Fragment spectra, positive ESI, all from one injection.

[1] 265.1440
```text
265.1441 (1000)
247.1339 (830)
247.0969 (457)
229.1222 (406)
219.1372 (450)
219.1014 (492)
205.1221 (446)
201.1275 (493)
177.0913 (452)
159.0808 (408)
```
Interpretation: Ion formula C15H21O4+; adduct and structure open. It comes off at 214 s.
Assigned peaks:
- m/z 159.0808 C11H11O+ loss of C4H10O3
- m/z 177.0913 C11H13O2+ loss of C4H8O2
- m/z 201.1275 C14H17O+ loss of CH2O2 + H2O
- m/z 205.1221 C13H17O2+ loss of C2H4O2
- m/z 219.1014 C13H15O3+ loss of C2H6O
- m/z 229.1222 C15H17O2+ loss of 2 H2O
- m/z 247.1339 C15H19O3+ loss of H2O
- m/z 265.1441 C15H21O4+ precursor

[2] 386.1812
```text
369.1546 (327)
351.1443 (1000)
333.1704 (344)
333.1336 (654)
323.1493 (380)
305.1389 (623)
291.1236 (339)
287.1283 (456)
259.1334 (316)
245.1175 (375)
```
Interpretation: C18H28NO8+; most likely C18H24O8 as [M+NH4]+. No structure assigned. It comes off at 214 s.
Assigned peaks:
- m/z 245.1175 C15H17O3+ loss of C3H11NO5
- m/z 259.1334 C16H19O3+ loss of C2H9NO5
- m/z 287.1283 C17H19O4+ loss of CH9NO4
- m/z 291.1236 C16H19O5+ loss of C2H9NO3
- m/z 305.1389 C17H21O5+ loss of CH7NO3
- m/z 323.1493 C17H23O6+ loss of CH5NO2
- m/z 333.1336 C18H21O6+ loss of 2 H2O + NH3
- m/z 351.1443 C18H23O7+ loss of H2O + NH3
- m/z 369.1546 C18H25O8+ loss of NH3

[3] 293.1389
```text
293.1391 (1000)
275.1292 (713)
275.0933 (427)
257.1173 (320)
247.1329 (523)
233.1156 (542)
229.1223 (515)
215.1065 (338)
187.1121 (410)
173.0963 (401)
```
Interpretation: Ion formula C16H21O5+; adduct and structure open. It comes off at 215 s.
Assigned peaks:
- m/z 173.0963 C12H13O+ loss of C4H8O4
- m/z 187.1121 C13H15O+ loss of C3H6O4
- m/z 215.1065 C14H15O2+ loss of C2H6O3
- m/z 229.1223 C15H17O2+ loss of CH2O2 + H2O
- m/z 247.1329 C15H19O3+ loss of CH2O2
- m/z 257.1173 C16H17O3+ loss of 2 H2O
- m/z 275.1292 C16H19O4+ loss of H2O
- m/z 293.1391 C16H21O5+ precursor

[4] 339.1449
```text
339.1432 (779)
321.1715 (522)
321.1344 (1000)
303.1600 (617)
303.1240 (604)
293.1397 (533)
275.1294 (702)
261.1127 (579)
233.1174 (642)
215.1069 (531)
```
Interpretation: C17H23O7+; most likely C17H22O7 as [M+H]+. No structure assigned. It comes off at 215 s.
Assigned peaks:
- m/z 215.1069 C14H15O2+ loss of C3H8O5
- m/z 233.1174 C14H17O3+ loss of C3H6O4
- m/z 261.1127 C15H17O4+ loss of C2H6O3
- m/z 275.1294 C16H19O4+ loss of CH2O2 + H2O
- m/z 293.1397 C16H21O5+ loss of CH2O2
- m/z 303.1240 C17H19O5+ loss of 2 H2O
- m/z 321.1344 C17H21O6+ loss of H2O
- m/z 339.1432 C17H23O7+ precursor

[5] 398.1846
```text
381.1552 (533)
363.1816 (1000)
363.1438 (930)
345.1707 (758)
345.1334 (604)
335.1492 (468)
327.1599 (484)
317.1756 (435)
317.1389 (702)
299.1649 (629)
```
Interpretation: No annotation. It comes off at 216 s.

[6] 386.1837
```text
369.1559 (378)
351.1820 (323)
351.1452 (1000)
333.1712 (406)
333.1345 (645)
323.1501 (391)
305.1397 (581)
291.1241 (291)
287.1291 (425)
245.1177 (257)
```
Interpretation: C18H28NO8+; most likely C18H24O8 as [M+NH4]+. No structure assigned. It comes off at 216 s.
Assigned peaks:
- m/z 245.1177 C15H17O3+ loss of C3H11NO5
- m/z 287.1291 C17H19O4+ loss of CH9NO4
- m/z 291.1241 C16H19O5+ loss of C2H9NO3
- m/z 305.1397 C17H21O5+ loss of CH7NO3
- m/z 323.1501 C17H23O6+ loss of CH5NO2
- m/z 333.1345 C18H21O6+ loss of 2 H2O + NH3
- m/z 351.1452 C18H23O7+ loss of H2O + NH3
- m/z 369.1559 C18H25O8+ loss of NH3

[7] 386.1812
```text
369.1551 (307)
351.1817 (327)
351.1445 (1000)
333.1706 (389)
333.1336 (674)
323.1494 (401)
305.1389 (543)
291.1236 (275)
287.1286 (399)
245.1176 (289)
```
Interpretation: C18H28NO8+; most likely C18H24O8 as [M+NH4]+. No structure assigned. It comes off at 217 s.
Assigned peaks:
- m/z 245.1176 C15H17O3+ loss of C3H11NO5
- m/z 287.1286 C17H19O4+ loss of CH9NO4
- m/z 291.1236 C16H19O5+ loss of C2H9NO3
- m/z 305.1389 C17H21O5+ loss of CH7NO3
- m/z 323.1494 C17H23O6+ loss of CH5NO2
- m/z 333.1336 C18H21O6+ loss of 2 H2O + NH3
- m/z 351.1445 C18H23O7+ loss of H2O + NH3
- m/z 369.1551 C18H25O8+ loss of NH3

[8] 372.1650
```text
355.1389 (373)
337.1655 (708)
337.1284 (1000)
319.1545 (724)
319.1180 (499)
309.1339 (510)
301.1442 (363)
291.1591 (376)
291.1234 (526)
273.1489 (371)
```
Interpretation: C17H26NO8+; most likely C17H22O8 as [M+NH4]+. No structure assigned. It comes off at 217 s.
Assigned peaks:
- m/z 291.1234 C16H19O5+ loss of CH7NO3
- m/z 309.1339 C16H21O6+ loss of CH5NO2
- m/z 319.1180 C17H19O6+ loss of 2 H2O + NH3
- m/z 337.1284 C17H21O7+ loss of H2O + NH3
- m/z 355.1389 C17H23O8+ loss of NH3

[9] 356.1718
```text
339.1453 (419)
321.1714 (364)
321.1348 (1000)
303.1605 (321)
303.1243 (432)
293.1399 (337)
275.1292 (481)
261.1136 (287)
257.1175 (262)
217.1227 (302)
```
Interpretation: C17H26NO7+; most likely C17H22O7 as [M+NH4]+. No structure assigned. It comes off at 218 s.
Assigned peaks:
- m/z 217.1227 C14H17O2+ loss of C3H9NO5
- m/z 257.1175 C16H17O3+ loss of CH9NO4
- m/z 261.1136 C15H17O4+ loss of C2H9NO3
- m/z 275.1292 C16H19O4+ loss of CH7NO3
- m/z 293.1399 C16H21O5+ loss of CH5NO2
- m/z 303.1243 C17H19O5+ loss of 2 H2O + NH3
- m/z 321.1348 C17H21O6+ loss of H2O + NH3
- m/z 339.1453 C17H23O7+ loss of NH3

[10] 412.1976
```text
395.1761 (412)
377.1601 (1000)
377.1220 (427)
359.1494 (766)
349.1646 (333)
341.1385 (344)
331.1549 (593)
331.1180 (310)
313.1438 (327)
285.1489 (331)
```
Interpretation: C20H30NO8+; most likely C20H26O8 as [M+NH4]+. No structure assigned. It comes off at 218 s.
Assigned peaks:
- m/z 285.1489 C18H21O3+ loss of C2H9NO5
- m/z 313.1438 C19H21O4+ loss of CH9NO4
- m/z 331.1180 C18H19O6+ loss of C2H11NO2
- m/z 331.1549 C19H23O5+ loss of CH7NO3
- m/z 341.1385 C20H21O5+ loss of H9NO3
- m/z 349.1646 C19H25O6+ loss of CH5NO2
- m/z 359.1494 C20H23O6+ loss of 2 H2O + NH3
- m/z 377.1601 C20H25O7+ loss of H2O + NH3

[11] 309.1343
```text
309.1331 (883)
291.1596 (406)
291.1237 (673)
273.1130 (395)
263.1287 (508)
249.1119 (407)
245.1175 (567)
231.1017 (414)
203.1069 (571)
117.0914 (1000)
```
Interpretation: Ion formula C16H21O6+; adduct and structure open. It comes off at 218 s.
Assigned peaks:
- m/z 117.0914 C6H13O2+ loss of C10H8O4
- m/z 203.1069 C13H15O2+ loss of C3H6O4
- m/z 231.1017 C14H15O3+ loss of C2H6O3
- m/z 245.1175 C15H17O3+ loss of CH2O2 + H2O
- m/z 249.1119 C14H17O4+ loss of C2H4O2
- m/z 263.1287 C15H19O4+ loss of CH2O2
- m/z 273.1130 C16H17O4+ loss of 2 H2O
- m/z 291.1237 C16H19O5+ loss of H2O
- m/z 309.1331 C16H21O6+ precursor

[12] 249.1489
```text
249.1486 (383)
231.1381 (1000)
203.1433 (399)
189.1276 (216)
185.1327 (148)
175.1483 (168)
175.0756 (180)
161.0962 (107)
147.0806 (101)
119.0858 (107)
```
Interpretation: Ion formula C15H21O3+; adduct and structure open. It comes off at 219 s.
Assigned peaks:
- m/z 119.0858 C9H11+ loss of C6H10O3
- m/z 147.0806 C10H11O+ loss of C5H10O2
- m/z 161.0962 C11H13O+ loss of C4H8O2
- m/z 175.0756 C11H11O2+ loss of C4H10O
- m/z 175.1483 C13H19+ loss of C2H2O3
- m/z 185.1327 C14H17+ loss of CH2O2 + H2O
- m/z 189.1276 C13H17O+ loss of C2H4O2
- m/z 203.1433 C14H19O+ loss of CH2O2
- m/z 231.1381 C15H19O2+ loss of H2O
- m/z 249.1486 C15H21O3+ precursor

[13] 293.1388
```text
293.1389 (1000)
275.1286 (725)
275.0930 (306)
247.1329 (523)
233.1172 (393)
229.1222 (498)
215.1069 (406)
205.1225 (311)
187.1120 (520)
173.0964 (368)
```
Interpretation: Ion formula C16H21O5+; adduct and structure open. It comes off at 220 s.
Assigned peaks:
- m/z 173.0964 C12H13O+ loss of C4H8O4
- m/z 187.1120 C13H15O+ loss of C3H6O4
- m/z 205.1225 C13H17O2+ loss of C3H4O3
- m/z 215.1069 C14H15O2+ loss of C2H6O3
- m/z 229.1222 C15H17O2+ loss of CH2O2 + H2O
- m/z 233.1172 C14H17O3+ loss of C2H4O2
- m/z 247.1329 C15H19O3+ loss of CH2O2
- m/z 275.1286 C16H19O4+ loss of H2O
- m/z 293.1389 C16H21O5+ precursor

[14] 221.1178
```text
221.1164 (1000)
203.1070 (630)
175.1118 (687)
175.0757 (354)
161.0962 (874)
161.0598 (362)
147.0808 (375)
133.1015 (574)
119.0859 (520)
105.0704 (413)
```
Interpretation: No annotation. It comes off at 220 s.

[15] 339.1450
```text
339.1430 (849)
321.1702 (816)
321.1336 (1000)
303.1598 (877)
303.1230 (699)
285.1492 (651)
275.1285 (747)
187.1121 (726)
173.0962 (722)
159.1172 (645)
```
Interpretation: C17H23O7+; most likely C17H22O7 as [M+H]+. No structure assigned. It comes off at 221 s.
Assigned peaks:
- m/z 159.1172 C12H15+ loss of C5H8O7
- m/z 173.0962 C12H13O+ loss of C5H10O6
- m/z 187.1121 C13H15O+ loss of C4H8O6
- m/z 275.1285 C16H19O4+ loss of CH2O2 + H2O
- m/z 303.1230 C17H19O5+ loss of 2 H2O
- m/z 321.1336 C17H21O6+ loss of H2O
- m/z 339.1430 C17H23O7+ precursor

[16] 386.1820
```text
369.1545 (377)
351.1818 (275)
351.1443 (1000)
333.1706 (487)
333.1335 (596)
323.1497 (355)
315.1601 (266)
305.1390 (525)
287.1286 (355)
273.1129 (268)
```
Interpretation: C18H28NO8+; most likely C18H24O8 as [M+NH4]+. No structure assigned. It comes off at 223 s.
Assigned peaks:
- m/z 273.1129 C16H17O4+ loss of C2H11NO4
- m/z 287.1286 C17H19O4+ loss of CH9NO4
- m/z 305.1390 C17H21O5+ loss of CH7NO3
- m/z 323.1497 C17H23O6+ loss of CH5NO2
- m/z 333.1335 C18H21O6+ loss of 2 H2O + NH3
- m/z 351.1443 C18H23O7+ loss of H2O + NH3
- m/z 369.1545 C18H25O8+ loss of NH3

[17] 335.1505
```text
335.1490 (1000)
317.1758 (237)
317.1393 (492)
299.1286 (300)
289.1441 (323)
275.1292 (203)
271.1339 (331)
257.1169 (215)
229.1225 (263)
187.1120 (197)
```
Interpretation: Ion formula C18H23O6+; adduct and structure open. It comes off at 224 s.
Assigned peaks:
- m/z 187.1120 C13H15O+ loss of C5H8O5
- m/z 229.1225 C15H17O2+ loss of C3H6O4
- m/z 257.1169 C16H17O3+ loss of C2H6O3
- m/z 271.1339 C17H19O3+ loss of CH2O2 + H2O
- m/z 275.1292 C16H19O4+ loss of C2H4O2
- m/z 289.1441 C17H21O4+ loss of CH2O2
- m/z 299.1286 C18H19O4+ loss of 2 H2O
- m/z 317.1393 C18H21O5+ loss of H2O
- m/z 335.1490 C18H23O6+ precursor

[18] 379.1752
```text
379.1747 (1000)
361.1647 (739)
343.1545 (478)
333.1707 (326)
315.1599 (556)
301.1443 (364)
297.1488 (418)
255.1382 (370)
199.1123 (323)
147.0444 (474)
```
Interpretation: C20H27O7+; most likely C20H26O7 as [M+H]+. No structure assigned. It comes off at 224 s.
Assigned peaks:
- m/z 147.0444 C9H7O2+
- m/z 199.1123 C14H15O+ loss of C6H12O6
- m/z 255.1382 C17H19O2+ loss of C3H8O5
- m/z 297.1488 C19H21O3+ loss of CH6O4
- m/z 301.1443 C18H21O4+ loss of C2H6O3
- m/z 315.1599 C19H23O4+ loss of CH2O2 + H2O
- m/z 333.1707 C19H25O5+ loss of CH2O2
- m/z 343.1545 C20H23O5+ loss of 2 H2O
- m/z 361.1647 C20H25O6+ loss of H2O
- m/z 379.1747 C20H27O7+ precursor

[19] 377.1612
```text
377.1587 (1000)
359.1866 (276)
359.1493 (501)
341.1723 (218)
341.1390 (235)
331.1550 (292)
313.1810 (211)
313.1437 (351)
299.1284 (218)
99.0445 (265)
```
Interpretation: Ion formula C20H25O7+; adduct and structure open. It comes off at 225 s.
Assigned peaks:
- m/z 99.0445 C5H7O2+
- m/z 299.1284 C18H19O4+ loss of C2H6O3
- m/z 313.1437 C19H21O4+ loss of CH2O2 + H2O
- m/z 331.1550 C19H23O5+ loss of CH2O2
- m/z 341.1390 C20H21O5+ loss of 2 H2O
- m/z 359.1493 C20H23O6+ loss of H2O
- m/z 377.1587 C20H25O7+ precursor

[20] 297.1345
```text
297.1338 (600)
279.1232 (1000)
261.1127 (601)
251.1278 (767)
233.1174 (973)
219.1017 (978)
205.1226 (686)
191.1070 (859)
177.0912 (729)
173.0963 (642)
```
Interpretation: Ion formula C15H21O6+; adduct and structure open. It comes off at 225 s.
Assigned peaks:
- m/z 173.0963 C12H13O+ loss of C3H8O5
- m/z 177.0912 C11H13O2+ loss of C4H8O4
- m/z 191.1070 C12H15O2+ loss of C3H6O4
- m/z 205.1226 C13H17O2+ loss of C2H4O4
- m/z 219.1017 C13H15O3+ loss of C2H6O3
- m/z 233.1174 C14H17O3+ loss of CH2O2 + H2O
- m/z 251.1278 C14H19O4+ loss of CH2O2
- m/z 261.1127 C15H17O4+ loss of 2 H2O
- m/z 279.1232 C15H19O5+ loss of H2O
- m/z 297.1338 C15H21O6+ precursor

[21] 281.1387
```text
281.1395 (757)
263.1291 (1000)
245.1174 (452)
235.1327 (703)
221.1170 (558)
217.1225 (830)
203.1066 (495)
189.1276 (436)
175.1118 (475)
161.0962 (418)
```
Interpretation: C15H21O5+; most likely C15H20O5 as [M+H]+. No structure assigned. It comes off at 226 s.
Assigned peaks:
- m/z 161.0962 C11H13O+ loss of C4H8O4
- m/z 175.1118 C12H15O+ loss of C3H6O4
- m/z 189.1276 C13H17O+ loss of C2H4O4
- m/z 203.1066 C13H15O2+ loss of C2H6O3
- m/z 217.1225 C14H17O2+ loss of CH2O2 + H2O
- m/z 221.1170 C13H17O3+ loss of C2H4O2
- m/z 235.1327 C14H19O3+ loss of CH2O2
- m/z 245.1174 C15H17O3+ loss of 2 H2O
- m/z 263.1291 C15H19O4+ loss of H2O
- m/z 281.1395 C15H21O5+ precursor

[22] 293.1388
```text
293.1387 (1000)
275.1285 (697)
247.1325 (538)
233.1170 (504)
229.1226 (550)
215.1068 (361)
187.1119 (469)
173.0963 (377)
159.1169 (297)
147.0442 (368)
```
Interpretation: Ion formula C16H21O5+; adduct and structure open. It comes off at 227 s.
Assigned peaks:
- m/z 147.0442 C9H7O2+ loss of C7H14O3
- m/z 159.1169 C12H15+ loss of C4H6O5
- m/z 173.0963 C12H13O+ loss of C4H8O4
- m/z 187.1119 C13H15O+ loss of C3H6O4
- m/z 215.1068 C14H15O2+ loss of C2H6O3
- m/z 229.1226 C15H17O2+ loss of CH2O2 + H2O
- m/z 233.1170 C14H17O3+ loss of C2H4O2
- m/z 247.1325 C15H19O3+ loss of CH2O2
- m/z 275.1285 C16H19O4+ loss of H2O
- m/z 293.1387 C16H21O5+ precursor

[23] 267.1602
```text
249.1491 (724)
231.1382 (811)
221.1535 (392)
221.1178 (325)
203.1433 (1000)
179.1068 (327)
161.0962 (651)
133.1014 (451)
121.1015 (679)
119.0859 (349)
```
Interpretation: Ion formula C15H23O4+; adduct and structure open. Class: Prenol lipids. It comes off at 228 s.
Assigned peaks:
- m/z 119.0859 C9H11+ loss of C6H12O4
- m/z 121.1015 C9H13+ loss of C6H10O4
- m/z 133.1014 C10H13+ loss of C5H10O4
- m/z 161.0962 C11H13O+ loss of C4H10O3
- m/z 179.1068 C11H15O2+ loss of C4H8O2
- m/z 203.1433 C14H19O+ loss of CH2O2 + H2O
- m/z 221.1178 C13H17O3+ loss of C2H6O
- m/z 221.1535 C14H21O2+ loss of CH2O2
- m/z 231.1382 C15H19O2+ loss of 2 H2O
- m/z 249.1491 C15H21O3+ loss of H2O

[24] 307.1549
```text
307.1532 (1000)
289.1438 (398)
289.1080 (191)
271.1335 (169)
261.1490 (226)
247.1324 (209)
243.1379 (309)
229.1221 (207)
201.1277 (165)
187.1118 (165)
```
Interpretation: Ion formula C17H23O5+; adduct and structure open. It comes off at 231 s.
Assigned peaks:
- m/z 187.1118 C13H15O+ loss of C4H8O4
- m/z 201.1277 C14H17O+ loss of C3H6O4
- m/z 229.1221 C15H17O2+ loss of C2H6O3
- m/z 243.1379 C16H19O2+ loss of CH2O2 + H2O
- m/z 247.1324 C15H19O3+ loss of C2H4O2
- m/z 261.1490 C16H21O3+ loss of CH2O2
- m/z 271.1335 C17H19O3+ loss of 2 H2O
- m/z 289.1438 C17H21O4+ loss of H2O
- m/z 307.1532 C17H23O5+ precursor

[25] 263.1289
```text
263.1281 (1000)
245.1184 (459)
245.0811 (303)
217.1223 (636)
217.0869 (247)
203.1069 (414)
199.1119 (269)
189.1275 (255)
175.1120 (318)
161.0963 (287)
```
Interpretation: Tentative composition C15H19O4+. It comes off at 232 s.
Assigned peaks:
- m/z 161.0963 C11H13O+ loss of C4H6O3
- m/z 175.1120 C12H15O+ loss of C3H4O3
- m/z 189.1275 C13H17O+ loss of C2H2O3
- m/z 199.1119 C14H15O+ loss of CH2O2 + H2O
- m/z 203.1069 C13H15O2+ loss of C2H4O2
- m/z 217.0869 C13H13O3+ loss of C2H6O
- m/z 217.1223 C14H17O2+ loss of CH2O2
- m/z 245.1184 C15H17O3+ loss of H2O
- m/z 263.1281 C15H19O4+ precursor

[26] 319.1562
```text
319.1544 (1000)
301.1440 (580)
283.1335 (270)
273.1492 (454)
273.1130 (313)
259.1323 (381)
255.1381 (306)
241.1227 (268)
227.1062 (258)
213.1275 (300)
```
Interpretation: Ion formula C18H23O5+; adduct and structure open. May be an in-source fragment. It comes off at 232 s.
Assigned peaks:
- m/z 213.1275 C15H17O+ loss of C3H6O4
- m/z 227.1062 C15H15O2+ loss of C3H8O3
- m/z 241.1227 C16H17O2+ loss of C2H6O3
- m/z 255.1381 C17H19O2+ loss of CH2O2 + H2O
- m/z 273.1130 C16H17O4+ loss of C2H6O
- m/z 273.1492 C17H21O3+ loss of CH2O2
- m/z 283.1335 C18H19O3+ loss of 2 H2O
- m/z 301.1440 C18H21O4+ loss of H2O
- m/z 319.1544 C18H23O5+ precursor

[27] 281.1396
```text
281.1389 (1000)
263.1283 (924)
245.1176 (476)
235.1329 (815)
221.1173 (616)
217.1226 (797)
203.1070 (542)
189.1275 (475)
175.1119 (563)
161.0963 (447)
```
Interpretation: Ion formula C15H21O5+; adduct and structure open. It comes off at 232 s.
Assigned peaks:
- m/z 161.0963 C11H13O+ loss of C4H8O4
- m/z 175.1119 C12H15O+ loss of C3H6O4
- m/z 189.1275 C13H17O+ loss of C2H4O4
- m/z 203.1070 C13H15O2+ loss of C2H6O3
- m/z 217.1226 C14H17O2+ loss of CH2O2 + H2O
- m/z 221.1173 C13H17O3+ loss of C2H4O2
- m/z 235.1329 C14H19O3+ loss of CH2O2
- m/z 245.1176 C15H17O3+ loss of 2 H2O
- m/z 263.1283 C15H19O4+ loss of H2O
- m/z 281.1389 C15H21O5+ precursor

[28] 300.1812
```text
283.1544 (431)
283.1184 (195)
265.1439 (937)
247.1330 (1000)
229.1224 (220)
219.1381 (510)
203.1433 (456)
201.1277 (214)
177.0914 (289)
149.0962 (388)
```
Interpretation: C15H26NO5+; most likely C15H22O5 as [M+NH4]+. No structure assigned. It comes off at 233 s.
Assigned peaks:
- m/z 149.0962 C10H13O+ loss of C5H13NO4
- m/z 201.1277 C14H17O+ loss of CH9NO4
- m/z 203.1433 C14H19O+ loss of CH7NO4
- m/z 219.1381 C14H19O2+ loss of CH7NO3
- m/z 229.1224 C15H17O2+ loss of H9NO3
- m/z 247.1330 C15H19O3+ loss of 2 H2O + NH3
- m/z 265.1439 C15H21O4+ loss of H2O + NH3
- m/z 283.1544 C15H23O5+ loss of NH3

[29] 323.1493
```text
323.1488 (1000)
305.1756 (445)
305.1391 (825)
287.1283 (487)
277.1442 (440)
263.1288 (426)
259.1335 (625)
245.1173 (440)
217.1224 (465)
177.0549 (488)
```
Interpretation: C17H23O6+; most likely C17H22O6 as [M+H]+. No structure assigned. It comes off at 233 s.
Structure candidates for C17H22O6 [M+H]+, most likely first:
- 7% CC1CC2OC(=O)C3(C)C2C(OC3(C)O)C2(C)C(=O)C3OC3C12
- 4% CC1CCC23C4C(=O)OC2(OC2OC(=O)C4C2(C)C3(C)C)C1O
- 89% not listed
Assigned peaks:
- m/z 177.0549 C10H9O3+ loss of C7H14O3
- m/z 217.1224 C14H17O2+ loss of C3H6O4
- m/z 245.1173 C15H17O3+ loss of C2H6O3
- m/z 259.1335 C16H19O3+ loss of CH2O2 + H2O
- m/z 263.1288 C15H19O4+ loss of C2H4O2
- m/z 277.1442 C16H21O4+ loss of CH2O2
- m/z 287.1283 C17H19O4+ loss of 2 H2O
- m/z 305.1391 C17H21O5+ loss of H2O
- m/z 323.1488 C17H23O6+ precursor

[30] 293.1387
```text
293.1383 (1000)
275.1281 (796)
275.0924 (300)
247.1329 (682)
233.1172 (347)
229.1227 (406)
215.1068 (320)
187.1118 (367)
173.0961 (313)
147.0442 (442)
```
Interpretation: Ion formula C16H21O5+; adduct and structure open. It comes off at 233 s.
Assigned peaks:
- m/z 147.0442 C9H7O2+ loss of C7H14O3
- m/z 173.0961 C12H13O+ loss of C4H8O4
- m/z 187.1118 C13H15O+ loss of C3H6O4
- m/z 215.1068 C14H15O2+ loss of C2H6O3
- m/z 229.1227 C15H17O2+ loss of CH2O2 + H2O
- m/z 233.1172 C14H17O3+ loss of C2H4O2
- m/z 247.1329 C15H19O3+ loss of CH2O2
- m/z 275.1281 C16H19O4+ loss of H2O
- m/z 293.1383 C16H21O5+ precursor

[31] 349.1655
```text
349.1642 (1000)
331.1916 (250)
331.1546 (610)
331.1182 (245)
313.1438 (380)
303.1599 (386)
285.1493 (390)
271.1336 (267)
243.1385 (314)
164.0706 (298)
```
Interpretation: Ion formula C19H25O6+; adduct and structure open. It comes off at 234 s.
Assigned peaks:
- m/z 243.1385 C16H19O2+ loss of C3H6O4
- m/z 271.1336 C17H19O3+ loss of C2H6O3
- m/z 285.1493 C18H21O3+ loss of CH2O2 + H2O
- m/z 303.1599 C18H23O4+ loss of CH2O2
- m/z 313.1438 C19H21O4+ loss of 2 H2O
- m/z 331.1546 C19H23O5+ loss of H2O
- m/z 349.1642 C19H25O6+ precursor

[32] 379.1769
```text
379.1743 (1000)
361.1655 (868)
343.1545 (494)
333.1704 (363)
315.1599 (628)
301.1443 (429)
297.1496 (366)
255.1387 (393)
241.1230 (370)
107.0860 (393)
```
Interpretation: C20H27O7+; most likely C20H26O7 as [M+H]+. No structure assigned. It comes off at 234 s.
Assigned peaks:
- m/z 107.0860 C8H11+
- m/z 241.1230 C16H17O2+ loss of C4H10O5
- m/z 255.1387 C17H19O2+ loss of C3H8O5
- m/z 297.1496 C19H21O3+ loss of CH6O4
- m/z 301.1443 C18H21O4+ loss of C2H6O3
- m/z 315.1599 C19H23O4+ loss of CH2O2 + H2O
- m/z 333.1704 C19H25O5+ loss of CH2O2
- m/z 343.1545 C20H23O5+ loss of 2 H2O
- m/z 361.1655 C20H25O6+ loss of H2O
- m/z 379.1743 C20H27O7+ precursor

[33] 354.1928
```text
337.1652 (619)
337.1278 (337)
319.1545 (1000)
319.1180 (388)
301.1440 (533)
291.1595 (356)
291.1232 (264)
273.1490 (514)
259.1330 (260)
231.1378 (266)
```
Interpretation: C18H28NO6+; most likely C18H24O6 as [M+NH4]+. No structure assigned. It comes off at 234 s.
Assigned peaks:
- m/z 231.1378 C15H19O2+ loss of C3H9NO4
- m/z 259.1330 C16H19O3+ loss of C2H9NO3
- m/z 273.1490 C17H21O3+ loss of CH7NO3
- m/z 291.1232 C16H19O5+ loss of C2H9NO
- m/z 291.1595 C17H23O4+ loss of CH5NO2
- m/z 301.1440 C18H21O4+ loss of 2 H2O + NH3
- m/z 319.1545 C18H23O5+ loss of H2O + NH3
- m/z 337.1652 C18H25O6+ loss of NH3

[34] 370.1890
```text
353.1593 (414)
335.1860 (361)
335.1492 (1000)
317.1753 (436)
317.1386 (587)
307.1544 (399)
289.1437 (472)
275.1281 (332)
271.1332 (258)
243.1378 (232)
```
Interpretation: C18H28NO7+; most likely C18H24O7 as [M+NH4]+. No structure assigned. It comes off at 235 s.
Assigned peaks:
- m/z 243.1378 C16H19O2+ loss of C2H9NO5
- m/z 271.1332 C17H19O3+ loss of CH9NO4
- m/z 275.1281 C16H19O4+ loss of C2H9NO3
- m/z 289.1437 C17H21O4+ loss of CH7NO3
- m/z 307.1544 C17H23O5+ loss of CH5NO2
- m/z 317.1386 C18H21O5+ loss of 2 H2O + NH3
- m/z 335.1492 C18H23O6+ loss of H2O + NH3
- m/z 353.1593 C18H25O7+ loss of NH3

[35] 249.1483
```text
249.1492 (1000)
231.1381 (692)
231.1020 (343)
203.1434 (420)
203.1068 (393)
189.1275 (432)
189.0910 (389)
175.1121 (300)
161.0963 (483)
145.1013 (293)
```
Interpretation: Ion formula C15H21O3+; adduct and structure open. Class: Prenol lipids. It comes off at 236 s.
Assigned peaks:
- m/z 145.1013 C11H13+ loss of C4H8O3
- m/z 161.0963 C11H13O+ loss of C4H8O2
- m/z 175.1121 C12H15O+ loss of C3H6O2
- m/z 189.0910 C12H13O2+ loss of C3H8O
- m/z 189.1275 C13H17O+ loss of C2H4O2
- m/z 203.1068 C13H15O2+ loss of C2H6O
- m/z 203.1434 C14H19O+ loss of CH2O2
- m/z 231.1381 C15H19O2+ loss of H2O
- m/z 249.1492 C15H21O3+ precursor

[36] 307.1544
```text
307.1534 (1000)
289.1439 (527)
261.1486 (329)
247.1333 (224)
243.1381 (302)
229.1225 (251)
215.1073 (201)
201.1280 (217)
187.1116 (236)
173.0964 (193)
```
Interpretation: Ion formula C17H23O5+; adduct and structure open. It comes off at 238 s.
Assigned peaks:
- m/z 173.0964 C12H13O+ loss of C5H10O4
- m/z 187.1116 C13H15O+ loss of C4H8O4
- m/z 201.1280 C14H17O+ loss of C3H6O4
- m/z 215.1073 C14H15O2+ loss of C3H8O3
- m/z 229.1225 C15H17O2+ loss of C2H6O3
- m/z 243.1381 C16H19O2+ loss of CH2O2 + H2O
- m/z 247.1333 C15H19O3+ loss of C2H4O2
- m/z 261.1486 C16H21O3+ loss of CH2O2
- m/z 289.1439 C17H21O4+ loss of H2O
- m/z 307.1534 C17H23O5+ precursor

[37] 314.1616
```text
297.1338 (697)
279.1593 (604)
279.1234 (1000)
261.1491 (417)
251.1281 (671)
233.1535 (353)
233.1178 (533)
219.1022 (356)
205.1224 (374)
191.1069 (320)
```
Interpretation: Ion formula C15H24NO6+; adduct and structure open. It comes off at 239 s.
Assigned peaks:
- m/z 191.1069 C12H15O2+ loss of C3H9NO4
- m/z 205.1224 C13H17O2+ loss of C2H7NO4
- m/z 219.1022 C13H15O3+ loss of C2H9NO3
- m/z 233.1178 C14H17O3+ loss of CH7NO3
- m/z 251.1281 C14H19O4+ loss of CH5NO2
- m/z 279.1234 C15H19O5+ loss of H2O + NH3
- m/z 297.1338 C15H21O6+ loss of NH3

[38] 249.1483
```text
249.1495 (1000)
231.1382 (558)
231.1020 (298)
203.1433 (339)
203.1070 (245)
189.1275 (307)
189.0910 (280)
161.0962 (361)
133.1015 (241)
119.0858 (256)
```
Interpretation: Ion formula C15H21O3+; adduct and structure open. Class: Prenol lipids. It comes off at 242 s.
Assigned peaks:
- m/z 119.0858 C9H11+ loss of C6H10O3
- m/z 133.1015 C10H13+ loss of C5H8O3
- m/z 161.0962 C11H13O+ loss of C4H8O2
- m/z 189.0910 C12H13O2+ loss of C3H8O
- m/z 189.1275 C13H17O+ loss of C2H4O2
- m/z 203.1070 C13H15O2+ loss of C2H6O
- m/z 203.1433 C14H19O+ loss of CH2O2
- m/z 231.1382 C15H19O2+ loss of H2O
- m/z 249.1495 C15H21O3+ precursor

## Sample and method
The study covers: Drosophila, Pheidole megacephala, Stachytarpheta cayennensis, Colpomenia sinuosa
Acquired on: Q Exactive
Preparation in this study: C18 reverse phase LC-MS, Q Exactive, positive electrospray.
Sample: material: seawater dissolved organic matter; extract: methanol (100%); latitude and longitude as deposited: 21.64 N, 158.06 W; method: C18 reverse phase, positive mode, Q Exactive
Title: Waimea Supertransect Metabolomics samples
Keywords: Hawaii, Waimea Supertransect, water (DOM), soil/sediment, insects, plant
